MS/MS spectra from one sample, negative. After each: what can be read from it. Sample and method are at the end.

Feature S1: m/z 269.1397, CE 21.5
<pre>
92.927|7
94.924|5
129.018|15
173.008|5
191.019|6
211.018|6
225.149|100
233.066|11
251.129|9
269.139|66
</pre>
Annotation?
Likely formula C14H22O5 ([M-H]-, ion C14H21O5-). RT = 0.9 min.
Peak assignments: m/z 225.149 C13H21O3- (CO2 lost); m/z 251.129 C14H19O4- (H2O lost); m/z 269.139 precursor

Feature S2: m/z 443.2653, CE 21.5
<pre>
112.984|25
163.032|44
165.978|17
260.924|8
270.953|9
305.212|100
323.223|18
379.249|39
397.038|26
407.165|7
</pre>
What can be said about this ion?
Ion formula C23H39O8-; adduct and structure open. RT = 1.0 min.
Peak assignments: m/z 305.212 C19H29O3-; m/z 323.223 C19H31O4-; m/z 379.249 C22H35O5- (CH2O2 + H2O lost)

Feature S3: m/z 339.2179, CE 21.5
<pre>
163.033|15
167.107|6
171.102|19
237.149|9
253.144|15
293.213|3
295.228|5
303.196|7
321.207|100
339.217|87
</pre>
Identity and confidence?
Likely formula C19H32O5 ([M-H]-, ion C19H31O5-). RT = 1.1 min.
Peak assignments: m/z 167.107 C10H15O2-; m/z 171.102 C9H15O3-; m/z 237.149 C14H21O3-; m/z 253.144 C14H21O4- (C5H10O lost); m/z 295.228 C18H31O3- (CO2 lost); m/z 303.196 C19H27O3- (2 H2O lost); m/z 321.207 C19H29O4- (H2O lost); m/z 339.217 precursor

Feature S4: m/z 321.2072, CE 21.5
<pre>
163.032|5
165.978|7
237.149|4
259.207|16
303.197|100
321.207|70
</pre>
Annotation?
Ion formula C19H29O4-; adduct and structure open. RT = 1.1 min.
Peak assignments: m/z 237.149 C14H21O3- (C5H8O lost); m/z 259.207 C18H27O- (CH2O3 lost); m/z 303.197 C19H27O3- (H2O lost); m/z 321.207 precursor

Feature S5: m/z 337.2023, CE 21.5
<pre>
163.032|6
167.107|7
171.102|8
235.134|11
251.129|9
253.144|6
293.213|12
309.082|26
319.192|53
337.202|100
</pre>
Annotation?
Likely formula C19H30O5 ([M-H]-, ion C19H29O5-). RT = 1.1 min.
Peak assignments: m/z 167.107 C10H15O2-; m/z 235.134 C14H19O3-; m/z 251.129 C14H19O4- (C5H10O lost); m/z 253.144 C14H21O4- (C5H8O lost); m/z 293.213 C18H29O3- (CO2 lost); m/z 319.192 C19H27O4- (H2O lost); m/z 337.202 precursor

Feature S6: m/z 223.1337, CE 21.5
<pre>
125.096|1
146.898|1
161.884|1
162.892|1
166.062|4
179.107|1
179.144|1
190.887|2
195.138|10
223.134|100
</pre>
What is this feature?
Ion formula C13H19O3-; adduct and structure open. Possibly formed in the source. RT = 1.2 min.
Peak assignments: m/z 179.107 C11H15O2- (C2H4O lost); m/z 179.144 C12H19O- (CO2 lost); m/z 195.138 C12H19O2- (CO lost); m/z 223.134 precursor

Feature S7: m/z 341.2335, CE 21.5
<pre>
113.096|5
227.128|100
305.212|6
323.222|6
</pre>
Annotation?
Ion formula C19H33O5-; adduct and structure open. Likely class: Fatty Acyls. RT = 1.2 min.
Peak assignments: m/z 227.128 C12H19O4-; m/z 305.212 C19H29O3- (2 H2O lost)

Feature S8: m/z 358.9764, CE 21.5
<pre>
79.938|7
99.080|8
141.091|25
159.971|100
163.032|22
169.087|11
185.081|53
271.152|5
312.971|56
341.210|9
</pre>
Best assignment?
Ion formula C14H10Cl3N2O3-; adduct and structure open. RT = 2.0 min.
Peak assignments: m/z 163.032 C10H8Cl-; m/z 312.971 C13H8Cl3N2O- (CH2O2 lost)

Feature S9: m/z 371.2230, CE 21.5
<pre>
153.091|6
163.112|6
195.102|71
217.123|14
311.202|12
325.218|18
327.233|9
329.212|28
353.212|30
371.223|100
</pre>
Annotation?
Ion formula C23H31O4-; adduct and structure open. RT = 2.8 min.
Peak assignments: m/z 163.112 C11H15O-; m/z 195.102 C11H15O3-; m/z 217.123 C14H17O2-; m/z 311.202 C21H27O2- (C2H4O2 lost); m/z 325.218 C22H29O2- (CH2O2 lost); m/z 327.233 C22H31O2- (CO2 lost); m/z 329.212 C21H29O3- (C2H2O lost); m/z 353.212 C23H29O3- (H2O lost); m/z 371.223 precursor

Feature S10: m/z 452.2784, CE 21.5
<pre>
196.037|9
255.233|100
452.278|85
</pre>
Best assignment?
Level 3: LPE 16:0 | C21H44NO7P | [M-H]-. The spectrum gives chain length, not branching or attachment site. RT = 2.9 min.
Peak assignments: m/z 196.037 C5H11NO5P-; m/z 255.233 C16H31O2-; m/z 452.278 precursor

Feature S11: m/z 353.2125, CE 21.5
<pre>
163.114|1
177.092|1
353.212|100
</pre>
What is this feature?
Likely formula C23H30O3 ([M-H]-, ion C23H29O3-). RT = 3.3 min.
Peak assignments: m/z 163.114 C11H15O-; m/z 177.092 C11H13O2-; m/z 353.212 precursor
Structure candidates for C23H30O3 [M-H]-, most likely first: Cc1cc(Cc2cc(C)cc(C(C)(C)C=O)c2O)c(O)c(C(C)(C)C)c1 (in silico), p=0.10; Cc1cc(C(C)(C)C)cc(Cc2cc(C(C)(C)C)cc(C=O)c2O)c1O, p=0.09; Cc1cc(Cc2cc(C=O)cc(C(C)(C)C)c2O)c(O)c(C(C)(C)C)c1 (in silico), p=0.04; bis(3-tert-butyl-2-hydroxy-5-methylphenyl)methanone, Cc1cc(C(=O)c2cc(C)cc(C(C)(C)C)c2O)c(O)c(C(C)(C)C)c1, p=0.03; other, p=0.74

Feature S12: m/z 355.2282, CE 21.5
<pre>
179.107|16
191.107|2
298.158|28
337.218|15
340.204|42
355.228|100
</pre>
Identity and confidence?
Ion formula C23H31O3-; adduct and structure open. RT = 3.5 min.
Peak assignments: m/z 179.107 C11H15O2-; m/z 191.107 C12H15O2-; m/z 298.158 C19H22O3-•; m/z 337.218 C23H29O2- (H2O lost); m/z 340.204 C22H28O3-•; m/z 355.228 precursor

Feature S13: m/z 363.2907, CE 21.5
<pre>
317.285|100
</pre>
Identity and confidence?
Ion formula C23H39O3-; adduct and structure open. RT = 8.1 min.
Peak assignments: m/z 317.285 C22H37O- (CH2O2 lost)

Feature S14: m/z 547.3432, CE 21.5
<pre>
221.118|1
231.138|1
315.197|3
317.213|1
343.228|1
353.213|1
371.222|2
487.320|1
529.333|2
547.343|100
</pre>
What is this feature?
Ion formula C35H47O5-; adduct and structure open. RT = 8.4 min.
Peak assignments: m/z 221.118 C13H17O3-; m/z 231.138 C15H19O2-; m/z 315.197 C20H27O3-; m/z 317.213 C20H29O3-; m/z 343.228 C22H31O3-; m/z 353.213 C23H29O3-; m/z 371.222 C23H31O4-; m/z 529.333 C35H45O4- (H2O lost); m/z 547.343 precursor

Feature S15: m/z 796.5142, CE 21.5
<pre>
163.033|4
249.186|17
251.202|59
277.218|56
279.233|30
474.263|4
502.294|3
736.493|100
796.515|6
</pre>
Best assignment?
phosphatidylcholine; PC 16:2_18:3; C42H74NO8P; [M+HCOO]-. RT = 9.8 min.
Peak assignments: m/z 249.186 C16H25O2-; m/z 251.202 C16H27O2-; m/z 277.218 C18H29O2-; m/z 279.233 C18H31O2-; m/z 736.493 C41H71NO8P- (C2H4O2 lost); m/z 796.515 precursor

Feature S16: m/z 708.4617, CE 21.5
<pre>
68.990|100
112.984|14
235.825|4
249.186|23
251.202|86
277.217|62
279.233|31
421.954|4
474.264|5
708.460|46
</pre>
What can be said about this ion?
Likely formula C39H68NO8P ([M-H]-, ion C39H67NO8P-). RT = 10.1 min.
Peak assignments: m/z 249.186 C16H25O2-; m/z 251.202 C16H27O2-; m/z 277.217 C18H29O2-; m/z 279.233 C18H31O2-; m/z 708.460 precursor

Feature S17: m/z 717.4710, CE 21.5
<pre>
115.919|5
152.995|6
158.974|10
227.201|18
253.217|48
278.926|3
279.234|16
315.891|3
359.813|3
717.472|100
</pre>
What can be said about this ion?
[M-H]- of PG 32:2, C38H71O10P (rule-based lipid annotation). RT = 11.1 min.
Peak assignments: m/z 152.995 C3H6O5P-; m/z 227.201 C14H27O2-; m/z 253.217 C16H29O2-; m/z 279.234 C18H31O2-; m/z 717.472 precursor

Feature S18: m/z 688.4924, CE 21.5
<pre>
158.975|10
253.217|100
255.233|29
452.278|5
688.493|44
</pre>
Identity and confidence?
Level 3: PE 16:0_16:1 | C37H72NO8P | [M-H]-. Chain lengths come from the fragments; sn-positions and double-bond positions are open. RT = 14.1 min.
Peak assignments: m/z 253.217 C16H29O2-; m/z 255.233 C16H31O2-; m/z 452.278 C21H43NO7P-; m/z 688.493 precursor

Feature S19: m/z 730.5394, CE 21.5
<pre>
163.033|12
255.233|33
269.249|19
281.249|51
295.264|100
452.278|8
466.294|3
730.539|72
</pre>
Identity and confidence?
Likely formula C40H78NO8P ([M-H]-, ion C40H77NO8P-). RT = 17.0 min.
Peak assignments: m/z 255.233 C16H31O2-; m/z 269.249 C17H33O2-; m/z 281.249 C18H33O2-; m/z 295.264 C19H35O2-; m/z 452.278 C21H43NO7P-; m/z 730.539 precursor

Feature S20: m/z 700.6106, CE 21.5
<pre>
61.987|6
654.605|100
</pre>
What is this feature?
Ion formula C41H82NO7-; adduct and structure open. RT = 20.6 min.
Peak assignments: m/z 654.605 C40H80NO5- (CH2O2 lost)

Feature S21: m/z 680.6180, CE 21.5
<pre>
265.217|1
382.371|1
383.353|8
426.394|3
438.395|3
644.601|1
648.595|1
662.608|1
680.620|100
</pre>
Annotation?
Ion formula C42H82NO5-; adduct and structure open. Likely class: Sphingolipids. RT = 22.0 min.
Peak assignments: m/z 265.217 C17H29O2-; m/z 383.353 C24H47O3-; m/z 426.394 C26H52NO3-; m/z 438.395 C27H52NO3-; m/z 648.595 C41H78NO4- (CH4O lost); m/z 662.608 C42H80NO4- (H2O lost); m/z 680.620 precursor

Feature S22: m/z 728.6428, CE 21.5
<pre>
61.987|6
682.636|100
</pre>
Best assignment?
Ion formula C43H86NO7-; adduct and structure open. RT = 22.9 min.
Peak assignments: m/z 682.636 C42H84NO5- (CH2O2 lost)

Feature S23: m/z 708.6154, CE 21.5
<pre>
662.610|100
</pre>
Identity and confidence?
Ion formula C43H82NO6-; adduct and structure open. RT = 23.2 min.
Peak assignments: m/z 662.610 C42H80NO4- (CH2O2 lost)

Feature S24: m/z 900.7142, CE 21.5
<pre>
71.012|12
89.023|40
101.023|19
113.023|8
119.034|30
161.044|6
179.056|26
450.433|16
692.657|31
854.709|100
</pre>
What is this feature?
Ion formula C51H98NO11-; adduct and structure open. RT = 23.4 min.
Peak assignments: m/z 179.056 C6H11O6-; m/z 692.657 C44H86NO4-; m/z 854.709 C50H96NO9- (CH2O2 lost)

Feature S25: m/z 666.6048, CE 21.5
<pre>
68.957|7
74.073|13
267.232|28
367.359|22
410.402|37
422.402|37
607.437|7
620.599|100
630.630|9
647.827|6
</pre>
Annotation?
Ion formula C41H80NO5-; adduct and structure open. Likely class: Sphingolipids. RT = 23.8 min.
Peak assignments: m/z 267.232 C17H31O2-; m/z 620.599 C40H78NO3- (CH2O2 lost)

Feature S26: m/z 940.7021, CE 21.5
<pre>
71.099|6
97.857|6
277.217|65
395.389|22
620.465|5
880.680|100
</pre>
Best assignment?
Level 3: PC 18:3_26:0 | C52H98NO8P | [M+HCOO]-. RT = 24.0 min.
Peak assignments: m/z 277.217 C18H29O2-; m/z 395.389 C26H51O2-; m/z 620.465 C33H67NO7P-; m/z 880.680 C51H95NO8P- (C2H4O2 lost)

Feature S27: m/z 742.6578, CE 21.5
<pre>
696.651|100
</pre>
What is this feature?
Ion formula C44H88NO7-; adduct and structure open. RT = 24.0 min.
Peak assignments: m/z 696.651 C43H86NO5- (CH2O2 lost)

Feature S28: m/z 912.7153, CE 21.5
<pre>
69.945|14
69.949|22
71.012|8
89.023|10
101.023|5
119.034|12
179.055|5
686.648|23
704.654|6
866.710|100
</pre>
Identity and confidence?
Ion formula C52H98NO11-; adduct and structure open. Likely class: Sphingolipids. RT = 24.2 min.
Peak assignments: m/z 179.055 C6H11O6-; m/z 866.710 C51H96NO9- (CH2O2 lost)

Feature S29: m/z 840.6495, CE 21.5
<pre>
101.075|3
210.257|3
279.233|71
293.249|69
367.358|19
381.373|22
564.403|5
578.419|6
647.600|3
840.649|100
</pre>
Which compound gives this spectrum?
Likely formula C48H92NO8P ([M-H]-, ion C48H91NO8P-). RT = 24.3 min.
Peak assignments: m/z 279.233 C18H31O2-; m/z 293.249 C19H33O2-; m/z 367.358 C24H47O2-; m/z 381.373 C25H49O2-; m/z 564.403 C29H59NO7P-; m/z 578.419 C30H61NO7P-; m/z 647.600 C42H79O4-; m/z 840.649 precursor

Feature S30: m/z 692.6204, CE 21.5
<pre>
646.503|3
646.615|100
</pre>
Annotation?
Ion formula C43H82NO5-; adduct and structure open. RT = 24.6 min.
Peak assignments: m/z 646.615 C42H80NO3- (CH2O2 lost)

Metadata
Species: Solanum lycopersicum
MS platform: Thermo Q Exactive Plus Orbitrap
Treatment: control (no waterlogging)
Material: roots
Extract: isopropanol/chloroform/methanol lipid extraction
Method: C30 reversed phase, negative mode
Strain: Moneymaker
This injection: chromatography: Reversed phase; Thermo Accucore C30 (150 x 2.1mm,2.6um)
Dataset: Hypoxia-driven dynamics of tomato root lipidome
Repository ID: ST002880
